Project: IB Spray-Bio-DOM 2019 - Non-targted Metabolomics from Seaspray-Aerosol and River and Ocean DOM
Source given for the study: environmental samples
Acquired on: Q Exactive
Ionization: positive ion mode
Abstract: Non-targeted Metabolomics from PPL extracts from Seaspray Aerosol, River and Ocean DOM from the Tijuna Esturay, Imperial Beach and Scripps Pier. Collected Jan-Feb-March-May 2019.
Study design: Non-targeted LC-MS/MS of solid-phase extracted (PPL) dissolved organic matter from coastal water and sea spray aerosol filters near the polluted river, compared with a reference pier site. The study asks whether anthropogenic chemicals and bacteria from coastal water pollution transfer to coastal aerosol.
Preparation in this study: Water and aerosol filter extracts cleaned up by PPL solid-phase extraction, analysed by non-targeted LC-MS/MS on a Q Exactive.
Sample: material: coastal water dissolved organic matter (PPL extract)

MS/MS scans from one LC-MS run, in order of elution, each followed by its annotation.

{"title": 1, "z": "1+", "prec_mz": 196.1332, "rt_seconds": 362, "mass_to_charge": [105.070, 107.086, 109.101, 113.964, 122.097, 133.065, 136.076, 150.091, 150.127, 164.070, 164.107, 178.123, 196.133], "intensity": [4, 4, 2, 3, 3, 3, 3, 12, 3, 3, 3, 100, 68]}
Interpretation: Composition C11H18NO2+; not identified further. (p = 1.00).
Peak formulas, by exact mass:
- m/z 196.133 C11H18NO2+ precursor
- m/z 178.123 C11H16NO+ (H2O lost)
- m/z 150.091 C9H12NO+ (C2H6O lost)
- m/z 105.070 C8H9+ (C3H9NO2 lost)

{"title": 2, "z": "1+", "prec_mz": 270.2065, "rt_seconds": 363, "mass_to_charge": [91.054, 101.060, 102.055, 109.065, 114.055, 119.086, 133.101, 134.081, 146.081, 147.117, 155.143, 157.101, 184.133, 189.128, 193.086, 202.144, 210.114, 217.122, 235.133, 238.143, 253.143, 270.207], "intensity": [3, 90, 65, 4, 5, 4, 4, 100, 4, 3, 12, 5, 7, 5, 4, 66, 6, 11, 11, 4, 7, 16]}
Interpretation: Composition C15H28NO3+; not identified further. Class: Carboxylic acids and derivatives. (p = 0.95).
Peak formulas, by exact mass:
- m/z 270.207 C15H28NO3+ precursor
- m/z 202.144 C10H20NO3+ (C5H8 lost)
- m/z 189.128 C13H17O+ (C2H11NO2 lost)
- m/z 184.133 C10H18NO2+ (C5H10O lost)
- m/z 157.101 C12H13+ (C3H15NO3 lost)
- m/z 155.143 C10H19O+ (C5H9NO2 lost)
- m/z 146.081 C6H12NO3+ (C9H16 lost)
- m/z 134.081 C5H12NO3+ (C10H16 lost)
- m/z 133.101 C10H13+ (C5H15NO3 lost)
- m/z 114.055 C5H8NO2+ (C10H20O lost)
- m/z 102.055 C4H8NO2+ (C11H20O lost)
- m/z 101.060 C5H9O2+ (C10H19NO lost)

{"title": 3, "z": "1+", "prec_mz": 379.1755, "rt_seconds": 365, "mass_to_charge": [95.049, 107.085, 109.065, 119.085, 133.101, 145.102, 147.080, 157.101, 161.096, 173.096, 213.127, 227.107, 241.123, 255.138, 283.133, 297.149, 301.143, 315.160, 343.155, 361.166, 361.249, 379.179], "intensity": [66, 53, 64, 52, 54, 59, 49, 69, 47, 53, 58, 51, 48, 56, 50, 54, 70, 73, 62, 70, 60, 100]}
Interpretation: Ion C20H27O7+, likely [M+H]+ of C20H26O7; structure open. (p = 0.90).
Peak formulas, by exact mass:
- m/z 379.179 C20H27O7+ precursor
- m/z 361.166 C20H25O6+ (H2O lost)
- m/z 343.155 C20H23O5+ (2 H2O lost)
- m/z 315.160 C19H23O4+ (CH2O2 + H2O lost)
- m/z 301.143 C18H21O4+ (C2H6O3 lost)
- m/z 297.149 C19H21O3+ (CH6O4 lost)
- m/z 283.133 C18H19O3+ (C2H8O4 lost)
- m/z 255.138 C17H19O2+ (C3H8O5 lost)
- m/z 241.123 C16H17O2+ (C4H10O5 lost)
- m/z 227.107 C15H15O2+ (C5H12O5 lost)
- m/z 213.127 C15H17O+ (C5H10O6 lost)
- m/z 173.096 C12H13O+
- m/z 161.096 C11H13O+
- m/z 157.101 C12H13+
- m/z 147.080 C10H11O+
- m/z 145.102 C11H13+
- m/z 133.101 C10H13+
- m/z 119.085 C9H11+
- m/z 109.065 C7H9O+
- m/z 107.085 C8H11+
- m/z 95.049 C6H7O+

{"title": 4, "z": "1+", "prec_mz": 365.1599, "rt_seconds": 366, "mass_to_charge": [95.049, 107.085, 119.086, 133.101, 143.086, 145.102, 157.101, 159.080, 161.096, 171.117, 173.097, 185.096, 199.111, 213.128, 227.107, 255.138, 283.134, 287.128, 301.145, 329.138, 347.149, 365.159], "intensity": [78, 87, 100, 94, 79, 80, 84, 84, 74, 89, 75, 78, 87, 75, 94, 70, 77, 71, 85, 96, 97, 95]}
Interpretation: Ion C19H25O7+, likely [M+H]+ of C19H24O7; structure open. (p = 0.84).
Peak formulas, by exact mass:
- m/z 365.159 C19H25O7+ precursor
- m/z 347.149 C19H23O6+ (H2O lost)
- m/z 329.138 C19H21O5+ (2 H2O lost)
- m/z 287.128 C17H19O4+ (C2H6O3 lost)
- m/z 283.134 C18H19O3+ (CH6O4 lost)
- m/z 255.138 C17H19O2+ (C2H6O5 lost)
- m/z 227.107 C15H15O2+ (C4H10O5 lost)
- m/z 213.128 C15H17O+ (C4H8O6 lost)
- m/z 199.111 C14H15O+ (C5H10O6 lost)
- m/z 185.096 C13H13O+ (C6H12O6 lost)
- m/z 173.097 C12H13O+ (C7H12O6 lost)
- m/z 171.117 C13H15+ (C6H10O7 lost)
- m/z 161.096 C11H13O+
- m/z 159.080 C11H11O+
- m/z 157.101 C12H13+
- m/z 145.102 C11H13+
- m/z 143.086 C11H11+
- m/z 133.101 C10H13+
- m/z 119.086 C9H11+
- m/z 107.085 C8H11+
- m/z 95.049 C6H7O+

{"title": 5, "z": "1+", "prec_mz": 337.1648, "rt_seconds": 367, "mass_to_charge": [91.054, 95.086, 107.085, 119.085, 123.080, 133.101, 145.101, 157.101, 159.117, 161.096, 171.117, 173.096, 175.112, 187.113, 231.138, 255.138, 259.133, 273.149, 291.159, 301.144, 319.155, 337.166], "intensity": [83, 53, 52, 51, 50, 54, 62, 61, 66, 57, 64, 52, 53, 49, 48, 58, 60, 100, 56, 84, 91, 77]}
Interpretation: Ion C18H25O6+, likely [M+H]+ of C18H24O6; structure open. (p = 0.94).
Peak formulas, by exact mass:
- m/z 337.166 C18H25O6+ precursor
- m/z 319.155 C18H23O5+ (H2O lost)
- m/z 301.144 C18H21O4+ (2 H2O lost)
- m/z 291.159 C17H23O4+ (CH2O2 lost)
- m/z 273.149 C17H21O3+ (CH2O2 + H2O lost)
- m/z 259.133 C16H19O3+ (C2H6O3 lost)
- m/z 255.138 C17H19O2+ (CH6O4 lost)
- m/z 231.138 C15H19O2+ (C3H6O4 lost)
- m/z 175.112 C12H15O+ (C6H10O5 lost)
- m/z 173.096 C12H13O+ (C6H12O5 lost)
- m/z 171.117 C13H15+ (C5H10O6 lost)
- m/z 161.096 C11H13O+ (C7H12O5 lost)
- m/z 159.117 C12H15+ (C6H10O6 lost)
- m/z 157.101 C12H13+ (C6H12O6 lost)
- m/z 145.101 C11H13+ (C7H12O6 lost)
- m/z 133.101 C10H13+
- m/z 123.080 C8H11O+
- m/z 119.085 C9H11+
- m/z 107.085 C8H11+
- m/z 95.086 C7H11+
- m/z 91.054 C7H7+

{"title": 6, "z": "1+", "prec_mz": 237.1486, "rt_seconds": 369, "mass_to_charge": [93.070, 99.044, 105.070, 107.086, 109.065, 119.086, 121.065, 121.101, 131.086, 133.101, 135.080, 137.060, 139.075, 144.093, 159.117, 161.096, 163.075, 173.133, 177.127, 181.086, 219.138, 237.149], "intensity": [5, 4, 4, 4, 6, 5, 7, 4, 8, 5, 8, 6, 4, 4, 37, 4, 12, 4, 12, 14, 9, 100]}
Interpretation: Ion C14H21O3+, likely [M+H]+ of C14H20O3; structure open. (p = 0.90).
Peak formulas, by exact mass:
- m/z 237.149 C14H21O3+ precursor
- m/z 219.138 C14H19O2+ (H2O lost)
- m/z 181.086 C10H13O3+ (C4H8 lost)
- m/z 177.127 C12H17O+ (C2H4O2 lost)
- m/z 173.133 C13H17+ (CH2O2 + H2O lost)
- m/z 163.075 C10H11O2+ (C4H10O lost)
- m/z 161.096 C11H13O+ (C3H8O2 lost)
- m/z 159.117 C12H15+ (C2H6O3 lost)
- m/z 144.093 C11H12+•
- m/z 139.075 C8H11O2+ (C6H10O lost)
- m/z 137.060 C8H9O2+ (C6H12O lost)
- m/z 135.080 C9H11O+ (C5H10O2 lost)
- m/z 133.101 C10H13+ (C4H8O3 lost)
- m/z 131.086 C10H11+ (C4H10O3 lost)
- m/z 121.101 C9H13+ (C5H8O3 lost)
- m/z 121.065 C8H9O+ (C6H12O2 lost)
- m/z 119.086 C9H11+ (C5H10O3 lost)
- m/z 109.065 C7H9O+ (C7H12O2 lost)
- m/z 107.086 C8H11+ (C6H10O3 lost)
- m/z 105.070 C8H9+ (C6H12O3 lost)
- m/z 99.044 C5H7O2+ (C9H14O lost)
- m/z 93.070 C7H9+ (C7H12O3 lost)

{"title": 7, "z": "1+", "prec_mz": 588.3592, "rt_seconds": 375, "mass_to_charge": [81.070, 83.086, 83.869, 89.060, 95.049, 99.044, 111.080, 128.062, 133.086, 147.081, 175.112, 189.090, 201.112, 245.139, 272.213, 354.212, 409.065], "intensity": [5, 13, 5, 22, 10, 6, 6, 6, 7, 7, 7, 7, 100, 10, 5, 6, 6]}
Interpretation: Ion C26H54NO13+, likely [M+NH4]+ of C26H50O13; structure open. (p = 0.92).
Peak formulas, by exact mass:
- m/z 354.212 C15H32NO8+
- m/z 245.139 C12H21O5+
- m/z 201.112 C10H17O4+
- m/z 175.112 C12H15O+
- m/z 147.081 C10H11O+
- m/z 133.086 C6H13O3+
- m/z 111.080 C7H11O+
- m/z 99.044 C5H7O2+
- m/z 95.049 C6H7O+
- m/z 89.060 C4H9O2+
- m/z 83.086 C6H11+
- m/z 81.070 C6H9+
Candidates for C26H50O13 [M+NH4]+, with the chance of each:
- O=C(CCCCCCC(=O)OCCOCCOCCOCCOCCO)OCCOCCOCCOCCO (in silico) (19%)
- something else (81%)

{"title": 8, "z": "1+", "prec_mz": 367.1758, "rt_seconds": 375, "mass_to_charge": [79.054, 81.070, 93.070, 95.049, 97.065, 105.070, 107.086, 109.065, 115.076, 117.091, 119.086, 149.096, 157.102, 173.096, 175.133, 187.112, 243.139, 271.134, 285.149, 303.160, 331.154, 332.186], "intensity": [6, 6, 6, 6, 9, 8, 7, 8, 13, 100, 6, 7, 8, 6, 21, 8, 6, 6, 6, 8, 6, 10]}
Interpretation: Ion C19H27O7+, likely [M+H]+ of C19H26O7; structure open. (p = 0.93).
Peak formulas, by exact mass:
- m/z 331.154 C19H23O5+ (2 H2O lost)
- m/z 303.160 C18H23O4+ (CH2O2 + H2O lost)
- m/z 285.149 C18H21O3+ (CH6O4 lost)
- m/z 271.134 C17H19O3+ (C2H8O4 lost)
- m/z 243.139 C16H19O2+ (C3H8O5 lost)
- m/z 187.112 C13H15O+ (C6H12O6 lost)
- m/z 175.133 C9H19O3+ (C10H8O4 lost)
- m/z 173.096 C12H13O+ (C7H14O6 lost)
- m/z 157.102 C12H13+
- m/z 149.096 C10H13O+
- m/z 119.086 C9H11+
- m/z 117.091 C6H13O2+
- m/z 115.076 C6H11O2+
- m/z 109.065 C7H9O+
- m/z 107.086 C8H11+
- m/z 105.070 C8H9+
- m/z 97.065 C6H9O+
- m/z 95.049 C6H7O+
- m/z 93.070 C7H9+
- m/z 81.070 C6H9+
- m/z 79.054 C6H7+

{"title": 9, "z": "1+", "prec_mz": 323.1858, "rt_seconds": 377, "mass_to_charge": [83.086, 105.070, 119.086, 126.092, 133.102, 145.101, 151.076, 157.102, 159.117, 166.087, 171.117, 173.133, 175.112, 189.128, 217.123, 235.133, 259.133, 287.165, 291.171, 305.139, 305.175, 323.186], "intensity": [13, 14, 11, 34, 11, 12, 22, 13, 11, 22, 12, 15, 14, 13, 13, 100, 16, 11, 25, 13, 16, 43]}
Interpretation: Composition C18H27O5+; not identified further. (p = 0.99).
Peak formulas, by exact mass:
- m/z 323.186 C18H27O5+ precursor
- m/z 305.175 C18H25O4+ (H2O lost)
- m/z 287.165 C18H23O3+ (2 H2O lost)
- m/z 259.133 C16H19O3+ (C2H8O2 lost)
- m/z 235.133 C14H19O3+ (C4H8O2 lost)
- m/z 217.123 C14H17O2+ (C4H10O3 lost)
- m/z 189.128 C13H17O+ (C5H10O4 lost)
- m/z 175.112 C12H15O+ (C6H12O4 lost)
- m/z 173.133 C13H17+ (C5H10O5 lost)
- m/z 171.117 C13H15+ (C5H12O5 lost)
- m/z 159.117 C12H15+ (C6H12O5 lost)
- m/z 157.102 C12H13+ (C6H14O5 lost)
- m/z 151.076 C9H11O2+ (C9H16O3 lost)
- m/z 145.101 C11H13+ (C7H14O5 lost)
- m/z 133.102 C10H13+ (C8H14O5 lost)
- m/z 119.086 C9H11+
- m/z 105.070 C8H9+
- m/z 83.086 C6H11+

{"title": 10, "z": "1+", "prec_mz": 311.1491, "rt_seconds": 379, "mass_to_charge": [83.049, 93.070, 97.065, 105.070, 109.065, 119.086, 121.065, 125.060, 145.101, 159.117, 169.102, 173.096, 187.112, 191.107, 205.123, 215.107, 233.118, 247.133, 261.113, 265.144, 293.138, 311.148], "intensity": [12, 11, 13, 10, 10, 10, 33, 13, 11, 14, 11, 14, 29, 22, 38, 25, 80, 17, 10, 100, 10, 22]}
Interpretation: Ion C16H23O6+, likely [M+H]+ of C16H22O6; structure open. (p = 0.97).
Peak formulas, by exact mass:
- m/z 311.148 C16H23O6+ precursor
- m/z 293.138 C16H21O5+ (H2O lost)
- m/z 265.144 C15H21O4+ (CH2O2 lost)
- m/z 261.113 C15H17O4+ (CH6O2 lost)
- m/z 247.133 C15H19O3+ (CH2O2 + H2O lost)
- m/z 233.118 C14H17O3+ (C2H6O3 lost)
- m/z 215.107 C14H15O2+ (C2H8O4 lost)
- m/z 205.123 C13H17O2+ (C3H6O4 lost)
- m/z 191.107 C12H15O2+ (C4H8O4 lost)
- m/z 187.112 C13H15O+ (C3H8O5 lost)
- m/z 173.096 C12H13O+ (C4H10O5 lost)
- m/z 169.102 C13H13+ (C3H10O6 lost)
- m/z 159.117 C12H15+ (C4H8O6 lost)
- m/z 145.101 C11H13+ (C5H10O6 lost)
- m/z 125.060 C7H9O2+ (C9H14O4 lost)
- m/z 121.065 C8H9O+ (C8H14O5 lost)
- m/z 119.086 C9H11+ (C7H12O6 lost)
- m/z 109.065 C7H9O+
- m/z 105.070 C8H9+
- m/z 97.065 C6H9O+
- m/z 93.070 C7H9+
- m/z 83.049 C5H7O+

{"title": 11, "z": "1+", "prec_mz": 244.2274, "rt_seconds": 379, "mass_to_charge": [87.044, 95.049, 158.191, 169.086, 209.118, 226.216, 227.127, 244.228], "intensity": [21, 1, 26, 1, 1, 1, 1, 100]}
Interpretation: Composition C14H30NO2+; not identified further. (p = 1.00).
Peak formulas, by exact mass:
- m/z 244.228 C14H30NO2+ precursor
- m/z 158.191 C10H24N+ (C4H6O2 lost)
- m/z 87.044 C4H7O2+ (C10H23N lost)

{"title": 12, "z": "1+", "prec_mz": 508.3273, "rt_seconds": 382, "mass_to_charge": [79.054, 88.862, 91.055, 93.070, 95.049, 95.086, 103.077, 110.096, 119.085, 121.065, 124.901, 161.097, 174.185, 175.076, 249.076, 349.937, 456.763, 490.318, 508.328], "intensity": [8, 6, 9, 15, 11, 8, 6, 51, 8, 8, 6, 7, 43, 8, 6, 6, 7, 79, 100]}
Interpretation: Ion formula probably C28H46NO7+. (p = 0.70).
Peak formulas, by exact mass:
- m/z 508.328 C28H46NO7+ precursor
- m/z 490.318 C28H44NO6+ (H2O lost)
- m/z 249.076 C13H13O5+
- m/z 175.076 C11H11O2+
- m/z 174.185 C10H24NO+
- m/z 161.097 C11H13O+
- m/z 121.065 C8H9O+
- m/z 119.085 C9H11+
- m/z 110.096 C7H12N+
- m/z 95.086 C7H11+
- m/z 95.049 C6H7O+
- m/z 93.070 C7H9+
- m/z 91.055 C7H7+
- m/z 79.054 C6H7+
